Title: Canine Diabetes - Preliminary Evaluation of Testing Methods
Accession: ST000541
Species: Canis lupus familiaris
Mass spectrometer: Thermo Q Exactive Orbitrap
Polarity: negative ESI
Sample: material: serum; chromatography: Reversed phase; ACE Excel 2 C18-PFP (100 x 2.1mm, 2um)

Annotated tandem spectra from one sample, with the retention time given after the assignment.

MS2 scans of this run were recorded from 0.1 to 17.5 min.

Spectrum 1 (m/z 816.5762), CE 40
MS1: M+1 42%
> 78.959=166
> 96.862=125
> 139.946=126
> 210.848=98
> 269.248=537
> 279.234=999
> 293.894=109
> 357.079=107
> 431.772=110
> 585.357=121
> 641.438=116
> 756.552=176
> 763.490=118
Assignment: Head-group and chain ions give phosphatidylcholine: PC 17:0_18:2, C43H82NO8P, [M+HCOO]-. Retention time: 16.5 min.
Annotated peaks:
- 78.959: O3P-
- 269.248: C17H33O2-
- 585.357: C31H54O8P-

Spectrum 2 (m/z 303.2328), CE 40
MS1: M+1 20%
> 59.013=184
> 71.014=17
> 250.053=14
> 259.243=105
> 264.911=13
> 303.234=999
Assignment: Composition C20H31O2-; not identified further. May be an in-source fragment. Retention time: 16.0 min.
Annotated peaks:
- 59.013: C2H3O2-
- 71.014: C3H3O2-
- 259.243: C19H31-
- 303.234: C20H31O2- (precursor)

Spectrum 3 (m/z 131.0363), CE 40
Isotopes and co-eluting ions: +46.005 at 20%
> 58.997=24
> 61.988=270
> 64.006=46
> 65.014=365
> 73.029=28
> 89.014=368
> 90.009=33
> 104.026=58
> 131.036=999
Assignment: Composition C6H3N4-; not identified further. Retention time: 15.9 min.
Annotated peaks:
- 64.006: C3N2-•
- 65.014: C3HN2-
- 90.009: C4N3-
- 131.036: C6H3N4- (precursor)

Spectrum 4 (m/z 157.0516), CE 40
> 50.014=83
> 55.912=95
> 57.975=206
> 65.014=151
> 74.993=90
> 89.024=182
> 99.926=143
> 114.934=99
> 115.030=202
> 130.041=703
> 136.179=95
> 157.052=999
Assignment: Likely formula C8H6N4 ([M-H]-, ion C8H5N4-). Retention time: 16.6 min.
Chance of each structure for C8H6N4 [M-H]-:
- 0.13 [3-(cyanoamino)phenyl]cyanamide, N#CNc1cccc(NC#N)c1
- 0.07 [2-(cyanoamino)phenyl]cyanamide, N#CNc1ccccc1NC#N
- 0.80 none of these
Annotated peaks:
- 65.014: C3HN2-
- 130.041: C7H4N3-
- 157.052: C8H5N4- (precursor)

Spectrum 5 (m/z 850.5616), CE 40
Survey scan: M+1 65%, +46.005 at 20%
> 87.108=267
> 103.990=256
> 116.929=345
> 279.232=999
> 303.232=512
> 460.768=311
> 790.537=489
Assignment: Fragments are those of a phosphatidylcholine. Mass fits PC 18:2_20:4, C46H80NO8P, as [M+HCOO]-. Double-bond positions are not determined. Retention time: 16.8 min.
Annotated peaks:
- 279.232: C18H31O2-

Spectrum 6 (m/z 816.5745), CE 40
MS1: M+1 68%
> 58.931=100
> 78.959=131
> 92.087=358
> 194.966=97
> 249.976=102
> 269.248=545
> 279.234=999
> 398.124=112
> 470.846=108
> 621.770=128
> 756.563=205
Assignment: Tentative composition C44H83NO10P-. Retention time: 16.8 min.
Annotated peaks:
- 78.959: O3P-
- 249.976: C6H5NO8P-
- 269.248: C17H33O2-
- 279.234: C18H31O2-
